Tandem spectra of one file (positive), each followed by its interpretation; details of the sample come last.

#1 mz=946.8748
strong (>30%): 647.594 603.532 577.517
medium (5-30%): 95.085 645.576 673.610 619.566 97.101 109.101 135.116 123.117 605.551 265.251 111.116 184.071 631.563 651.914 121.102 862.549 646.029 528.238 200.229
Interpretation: Fragment formulas: 647.594 C42H79O4+, 603.532 C39H71O4+. [M+NH4]+ of TG 57:2, C60H112O6 (rule-based lipid annotation). Sum composition; the individual chains are not resolved. Elutes at 72.4 min.

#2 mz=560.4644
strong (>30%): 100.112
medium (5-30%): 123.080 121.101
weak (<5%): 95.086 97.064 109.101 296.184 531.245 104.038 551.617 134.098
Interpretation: Main product ions: 123.080 C8H11O+, 121.101 C9H13+, 100.112 C6H14N+, 97.064 C6H9O+, 95.086 C7H11+. The ion is C35H62NO4+. Elutes at 73.8 min.

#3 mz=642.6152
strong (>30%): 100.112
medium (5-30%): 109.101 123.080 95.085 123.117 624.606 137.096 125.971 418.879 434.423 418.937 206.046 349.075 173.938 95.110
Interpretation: Fragment formulas: 123.080 C8H11O+, 109.101 C8H13+, 100.112 C6H14N+. The ion is C43H80NO2+. Elutes at 72.9 min.

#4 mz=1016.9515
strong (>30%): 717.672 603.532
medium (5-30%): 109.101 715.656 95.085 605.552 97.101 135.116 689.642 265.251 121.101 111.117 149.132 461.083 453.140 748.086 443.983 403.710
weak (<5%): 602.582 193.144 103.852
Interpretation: Peaks explained: 717.672 C47H89O4+, 603.532 C39H71O4+, 109.101 C8H13+. Level 3: TG 62:2 | C65H122O6 | [M+NH4]+. Elutes at 73.9 min.

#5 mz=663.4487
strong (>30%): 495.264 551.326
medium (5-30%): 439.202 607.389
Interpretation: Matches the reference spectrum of Tris(2,4-di-tert-butylphenyl)phosphate. Formula C42H63O4P, ion [M+H]+, structure CC(C)(C)c1ccc(OP(=O)(Oc2ccc(C(C)(C)C)cc2C(C)(C)C)Oc2ccc(C(C)(C)C)cc2C(C)(C)C)c(C(C)(C)C)c1. Compound class: Organic acids and derivatives > Organic phosphoric acids and derivatives. Elutes at 72.2 min.

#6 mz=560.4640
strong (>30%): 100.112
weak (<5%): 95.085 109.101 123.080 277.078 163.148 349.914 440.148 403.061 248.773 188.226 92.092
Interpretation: The ion is C35H62NO4+. Elutes at 74.9 min.

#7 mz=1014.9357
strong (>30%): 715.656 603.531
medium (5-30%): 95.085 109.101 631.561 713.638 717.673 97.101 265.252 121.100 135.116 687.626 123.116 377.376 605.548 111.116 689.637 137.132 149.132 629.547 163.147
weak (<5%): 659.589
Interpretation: Lipid: TG 62:3 (C65H120O6, [M+NH4]+). Elutes at 73.4 min.

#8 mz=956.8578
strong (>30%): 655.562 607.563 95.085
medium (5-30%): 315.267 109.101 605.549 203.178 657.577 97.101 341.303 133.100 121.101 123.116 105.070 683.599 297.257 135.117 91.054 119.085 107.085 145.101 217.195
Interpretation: Level 3: TG 58:4 | C61H110O6 | [M+NH4]+. Elutes at 71.9 min.

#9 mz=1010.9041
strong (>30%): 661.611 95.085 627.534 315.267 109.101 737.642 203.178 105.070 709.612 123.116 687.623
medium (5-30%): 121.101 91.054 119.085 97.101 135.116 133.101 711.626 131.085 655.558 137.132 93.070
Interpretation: Lipid: TG 62:5 (C65H116O6, [M+NH4]+). Elutes at 72.5 min.

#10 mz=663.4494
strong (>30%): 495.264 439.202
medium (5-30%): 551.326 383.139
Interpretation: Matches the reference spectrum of Tris(2,4-di-tert-butylphenyl)phosphate. Formula C42H63O4P, ion [M+H]+, structure CC(C)(C)c1ccc(OP(=O)(Oc2ccc(C(C)(C)C)cc2C(C)(C)C)Oc2ccc(C(C)(C)C)cc2C(C)(C)C)c(C(C)(C)C)c1. Compound class: Organic phosphoric acids and derivatives. Elutes at 74.3 min.

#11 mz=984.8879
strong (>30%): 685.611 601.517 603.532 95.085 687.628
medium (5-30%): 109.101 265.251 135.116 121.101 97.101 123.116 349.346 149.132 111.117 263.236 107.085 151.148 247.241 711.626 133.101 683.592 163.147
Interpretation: Lipid: TG 60:4 (C63H114O6, [M+NH4]+). Elutes at 72.1 min.

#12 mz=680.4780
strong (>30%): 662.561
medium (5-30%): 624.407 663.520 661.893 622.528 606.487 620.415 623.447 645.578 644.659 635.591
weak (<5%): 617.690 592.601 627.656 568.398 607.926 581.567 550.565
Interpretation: Unassigned. Elutes at 74.0 min.

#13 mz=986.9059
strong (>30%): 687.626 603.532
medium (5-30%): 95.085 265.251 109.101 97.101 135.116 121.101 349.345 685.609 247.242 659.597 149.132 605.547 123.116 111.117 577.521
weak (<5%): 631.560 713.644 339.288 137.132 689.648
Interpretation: triacylglycerol; TG 60:3; C63H116O6; [M+NH4]+. Elutes at 72.7 min.

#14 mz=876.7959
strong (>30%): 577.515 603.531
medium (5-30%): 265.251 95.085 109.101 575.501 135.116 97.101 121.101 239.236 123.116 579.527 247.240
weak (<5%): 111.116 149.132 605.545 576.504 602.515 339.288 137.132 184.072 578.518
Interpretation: Fragments: 603.531 C39H71O4+, 577.515 C37H69O4+, 265.251 C18H33O+, 95.085 C7H11+. Lipid: TG 52:2 (C55H102O6, [M+NH4]+). Elutes at 73.0 min.

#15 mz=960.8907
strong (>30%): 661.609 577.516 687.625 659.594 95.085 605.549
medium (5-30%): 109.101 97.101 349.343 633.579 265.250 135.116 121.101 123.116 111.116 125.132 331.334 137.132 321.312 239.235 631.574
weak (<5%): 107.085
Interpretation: triacylglycerol; TG 58:2; C61H114O6; [M+NH4]+. Elutes at 72.7 min.

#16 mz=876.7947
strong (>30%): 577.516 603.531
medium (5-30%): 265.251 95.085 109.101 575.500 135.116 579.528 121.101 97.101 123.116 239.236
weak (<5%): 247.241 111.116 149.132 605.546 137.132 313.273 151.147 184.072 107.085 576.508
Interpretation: [M+NH4]+ of TG 52:2, C55H102O6 (rule-based lipid annotation). Elutes at 74.1 min.

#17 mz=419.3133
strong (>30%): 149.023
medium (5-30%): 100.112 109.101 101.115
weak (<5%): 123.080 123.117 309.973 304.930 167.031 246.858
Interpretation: Assigned ions: 149.023 C8H5O3+, 109.101 C8H13+. Likely formula C26H42O4 ([M+H]+, ion C26H43O4+). Class: Benzene and substituted derivatives. Elutes at 73.6 min.
Possible structures for C26H42O4 [M+H]+ (probability): Diisononyl phthalate, CC(C)CCCCCCOC(=O)c1ccccc1C(=O)OCCCCCCC(C)C 30% | Octyl decyl phthalate, CCCCCCCCCCOC(=O)c1ccccc1C(=O)OCCCCCCCC 4% | Dinonyl phthalate, CCCCCCCCCOC(=O)c1ccccc1C(=O)OCCCCCCCCC 3% | not listed 63%

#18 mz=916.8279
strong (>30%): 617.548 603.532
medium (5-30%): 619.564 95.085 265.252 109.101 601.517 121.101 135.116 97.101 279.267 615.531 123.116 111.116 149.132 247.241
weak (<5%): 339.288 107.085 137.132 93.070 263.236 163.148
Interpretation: Level 3: TG 55:3 | C58H106O6 | [M+NH4]+. Elutes at 71.2 min.

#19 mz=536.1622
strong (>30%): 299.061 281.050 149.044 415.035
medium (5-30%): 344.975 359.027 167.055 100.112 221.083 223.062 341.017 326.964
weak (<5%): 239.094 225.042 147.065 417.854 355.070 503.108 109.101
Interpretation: Not annotated. Elutes at 74.0 min.

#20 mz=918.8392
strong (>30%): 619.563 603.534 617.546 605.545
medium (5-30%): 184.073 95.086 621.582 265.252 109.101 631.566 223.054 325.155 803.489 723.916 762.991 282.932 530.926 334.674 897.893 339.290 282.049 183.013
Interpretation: Fragment formulas: 621.582 C40H77O4+, 619.563 C40H75O4+, 617.546 C40H73O4+, 605.545 C39H73O4+, 603.534 C39H71O4+, 95.086 C7H11+. Level 3: TG 55:2 | C58H108O6 | [M+NH4]+. Elutes at 72.0 min.

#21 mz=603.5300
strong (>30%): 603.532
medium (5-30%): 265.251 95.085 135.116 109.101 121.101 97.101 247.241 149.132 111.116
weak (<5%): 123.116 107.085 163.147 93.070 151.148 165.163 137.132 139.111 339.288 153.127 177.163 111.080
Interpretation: Fragment formulas: 265.251 C18H33O+, 135.116 C10H15+, 95.085 C7H11+. The ion is C39H71O4+. Class: Glycerolipids. Elutes at 71.5 min.

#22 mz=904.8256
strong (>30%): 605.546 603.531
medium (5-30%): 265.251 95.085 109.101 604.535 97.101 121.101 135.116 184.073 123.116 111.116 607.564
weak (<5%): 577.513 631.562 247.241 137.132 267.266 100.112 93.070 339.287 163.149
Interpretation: Assigned ions: 605.546 C39H73O4+, 603.531 C39H71O4+, 265.251 C18H33O+. triacylglycerol; TG 54:2; C57H106O6; [M+NH4]+. Elutes at 74.8 min.

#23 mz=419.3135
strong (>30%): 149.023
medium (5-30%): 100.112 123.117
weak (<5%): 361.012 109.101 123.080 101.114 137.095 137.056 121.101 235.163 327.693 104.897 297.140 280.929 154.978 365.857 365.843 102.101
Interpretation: Likely formula C26H42O4 ([M+H]+, ion C26H43O4+). Class: Benzene and substituted derivatives. Elutes at 74.7 min.
Possible structures for C26H42O4 [M+H]+ (probability): Diisononyl phthalate, CC(C)CCCCCCOC(=O)c1ccccc1C(=O)OCCCCCCC(C)C 30% | Octyl decyl phthalate, CCCCCCCCCCOC(=O)c1ccccc1C(=O)OCCCCCCCC 4% | Dinonyl phthalate, CCCCCCCCCOC(=O)c1ccccc1C(=O)OCCCCCCCCC 3% | not listed 63%

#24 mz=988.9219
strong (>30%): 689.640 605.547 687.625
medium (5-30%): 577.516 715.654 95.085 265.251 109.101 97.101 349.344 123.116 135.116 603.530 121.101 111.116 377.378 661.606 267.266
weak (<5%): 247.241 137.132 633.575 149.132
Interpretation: Main product ions: 715.654 C47H87O4+, 689.640 C45H85O4+, 687.625 C45H83O4+, 605.547 C39H73O4+, 577.516 C37H69O4+, 95.085 C7H11+. triacylglycerol; TG 60:2; C63H118O6; [M+NH4]+. Elutes at 73.2 min.

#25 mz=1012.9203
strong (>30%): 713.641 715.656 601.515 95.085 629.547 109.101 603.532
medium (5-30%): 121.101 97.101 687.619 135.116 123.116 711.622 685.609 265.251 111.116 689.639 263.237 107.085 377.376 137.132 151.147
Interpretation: Level 3: TG 62:4 | C65H118O6 | [M+NH4]+. Elutes at 72.8 min.

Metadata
Species: Mus musculus
Mass spectrometer: LTQ Orbitrap Velos
Material: lung
Time: 4 days
Method: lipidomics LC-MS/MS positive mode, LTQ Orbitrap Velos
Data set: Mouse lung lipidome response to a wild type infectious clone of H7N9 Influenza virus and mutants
